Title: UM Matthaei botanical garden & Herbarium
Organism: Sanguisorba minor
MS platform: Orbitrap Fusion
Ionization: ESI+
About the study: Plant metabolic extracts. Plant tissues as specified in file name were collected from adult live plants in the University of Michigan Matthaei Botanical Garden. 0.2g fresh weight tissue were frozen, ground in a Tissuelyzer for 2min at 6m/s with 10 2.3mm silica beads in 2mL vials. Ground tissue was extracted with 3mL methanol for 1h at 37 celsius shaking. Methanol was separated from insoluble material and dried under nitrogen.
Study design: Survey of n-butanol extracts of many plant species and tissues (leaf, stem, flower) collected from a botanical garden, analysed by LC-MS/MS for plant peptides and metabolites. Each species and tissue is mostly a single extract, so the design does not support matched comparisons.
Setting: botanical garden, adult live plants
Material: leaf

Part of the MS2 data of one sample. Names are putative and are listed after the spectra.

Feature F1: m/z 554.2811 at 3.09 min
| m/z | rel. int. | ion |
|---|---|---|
| 207.1377 | 100 | C13H19O2+ |
| 225.1477 | 35 | C13H21O3+ |
| 243.1584 | 14 | C13H23O4+ |
| 189.1282 | 12 | C13H17O+ |
| 149.0964 | 12 | C10H13O+ |
| 147.1168 | 11 | C11H15+ |
| 195.1383 | 9 | C12H19O2+ |
| 165.1277 | 7 | C11H17O+ |
| 81.0339 | 7 | C5H5O+ |
| 161.1330 | 7 | C12H17+ |
| 131.0858 | 6 | C10H11+ |
| 169.0860 | 6 | C9H13O3+ |
| 422.6692 | 6 |  |
| 133.0494 | 6 | C5H9O4+ |
Feature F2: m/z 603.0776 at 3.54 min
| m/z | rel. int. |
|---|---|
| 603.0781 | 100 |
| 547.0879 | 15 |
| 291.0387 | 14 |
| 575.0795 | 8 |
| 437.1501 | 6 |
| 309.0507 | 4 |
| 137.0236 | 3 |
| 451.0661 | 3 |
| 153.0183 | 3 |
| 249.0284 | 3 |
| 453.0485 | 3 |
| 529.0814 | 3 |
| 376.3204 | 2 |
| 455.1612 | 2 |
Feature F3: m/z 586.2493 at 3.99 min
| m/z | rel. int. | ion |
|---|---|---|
| 137.0597 | 100 | C8H9O2+ |
| 371.1486 | 76 |  |
| 217.0858 | 76 | C13H13O3+ |
| 353.1380 | 67 |  |
| 247.0962 | 59 | C14H15O4+ |
| 167.0702 | 53 | C9H11O3+ |
| 341.1380 | 42 |  |
| 321.1120 | 29 | C20H17O4+ |
| 265.1065 | 25 |  |
| 219.1015 | 24 | C13H15O3+ |
| 355.1544 | 19 |  |
| 205.0858 | 18 | C12H13O3+ |
| 187.0750 | 17 | C12H11O2+ |
| 309.1116 | 16 | C19H17O4+ |
Feature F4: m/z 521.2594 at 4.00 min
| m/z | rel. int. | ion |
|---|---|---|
| 209.1535 | 100 | C13H21O2+ |
| 227.1640 | 58 | C13H23O3+ |
| 169.1222 | 37 | C10H17O2+ |
| 191.1428 | 19 | C13H19O+ |
| 251.1639 | 17 | C15H23O3+ |
| 167.1432 | 11 | C11H19O+ |
| 85.0289 | 11 | C4H5O2+ |
| 133.0496 | 10 | C5H9O4+ |
| 183.1379 | 10 | C11H19O2+ |
| 151.1117 | 9 | C10H15O+ |
| 99.0445 | 9 | C5H7O2+ |
| 107.0859 | 7 | C8H11+ |
| 153.0909 | 7 | C9H13O2+ |
| 115.0391 | 7 | C5H7O3+ |
Feature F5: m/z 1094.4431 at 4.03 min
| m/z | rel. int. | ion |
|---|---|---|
| 341.1379 | 100 | C20H21O5+ |
| 137.0596 | 50 | C8H9O2+ |
| 323.1274 | 36 | C20H19O4+ |
| 217.0857 | 34 | C13H13O3+ |
| 187.0752 | 27 | C12H11O2+ |
| 311.1272 | 18 | C19H19O4+ |
| 189.0908 | 12 | C12H13O2+ |
| 325.1429 | 11 | C20H21O4+ |
| 175.0752 | 11 | C11H11O2+ |
| 291.1013 | 11 | C19H15O3+ |
| 163.0753 | 4 | C10H11O2+ |
| 235.0964 | 4 | C13H15O4+ |
| 201.0906 | 3 |  |
| 205.0857 | 3 |  |
Feature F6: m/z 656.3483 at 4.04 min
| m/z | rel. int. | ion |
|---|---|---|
| 177.1636 | 100 | C13H21+ |
| 213.1847 | 77 | C13H25O2+ |
| 195.1742 | 25 | C13H23O+ |
| 133.0495 | 11 | C5H9O4+ |
| 85.0289 | 8 | C4H5O2+ |
| 97.0288 | 8 | C5H5O2+ |
| 115.0391 | 7 | C5H7O3+ |
| 99.0808 | 7 | C6H11O+ |
| 145.0495 | 7 | C6H9O4+ |
| 121.1013 | 6 | C9H13+ |
| 127.0391 | 5 | C6H7O3+ |
| 73.0290 | 5 | C3H5O2+ |
| 295.1013 | 4 | C11H19O9+ |
| 345.2260 | 4 | C18H33O6+ |
Feature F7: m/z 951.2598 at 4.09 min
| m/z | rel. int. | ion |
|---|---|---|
| 303.0497 | 100 | C15H11O7+ |
| 163.0600 | 24 | C6H11O5+ |
| 145.0494 | 15 | C6H9O4+ |
| 85.0289 | 10 | C4H5O2+ |
| 91.0394 | 8 | C3H7O3+ |
| 127.0391 | 7 | C6H7O3+ |
| 465.1024 | 5 | C21H21O12+ |
| 97.0287 | 5 | C5H5O2+ |
| 369.0599 | 2 |  |
| 325.1128 | 2 |  |
| 345.0609 | 1 |  |
Feature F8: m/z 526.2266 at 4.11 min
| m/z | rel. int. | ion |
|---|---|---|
| 317.1382 | 100 | C18H21O5+ |
| 163.0752 | 85 | C10H11O2+ |
| 189.0909 | 35 | C12H13O2+ |
| 299.1273 | 33 | C18H19O4+ |
| 137.0597 | 32 | C8H9O2+ |
| 151.0753 | 22 | C9H11O2+ |
| 207.1016 | 21 | C12H15O3+ |
| 175.0753 | 12 | C11H11O2+ |
| 271.0963 | 10 | C16H15O4+ |
| 273.1121 | 10 | C16H17O4+ |
| 185.1173 | 9 |  |
| 85.0289 | 6 | C4H5O2+ |
| 285.1135 | 5 |  |
| 303.0477 | 5 |  |

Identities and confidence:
F1 (554.2811): Ion C24H44NO13+, likely [M+NH4]+ of C24H40O13; structure open.
F2 (603.0776): No annotation.
F3 (586.2493): Level 3: related to the [M+NH4]+ ion of Olivil 4'-O-glucoside, COc1cc(C2OCC(O)(Cc3ccc(OC4OC(CO)C(O)C(O)C4O)c(OC)c3)C2CO)ccc1O, with +CH2O (+30.0106 Da). Likely C27H36O13, observed as [M+NH4]+. The link is tentative.
F4 (521.2594): The ion is C24H41O12+.
F5 (1094.4431): Ion C52H72NO24+, likely [2M+NH4]+ of C26H34O12; structure open. Another ion of the same compound would help confirm this.
F6 (656.3483): Ion C29H54NO15+, likely [M+NH4]+ of C29H50O15; structure open.
F7 (951.2598): The ion is C39H51O27+. Likely class: Flavonoids.
F8 (526.2266): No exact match. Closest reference: a known compound, COc1ccc(C2Oc3c(OC)cc(CCCO)cc3C2COC2OC(CO)C(O)C(O)C2O)cc1OC ([M+NH4]+ 554.2596), shifted by -28.0313 (-C2H4). Likely C25H32O11, observed as [M+NH4]+. Treat the relationship as a lead only.
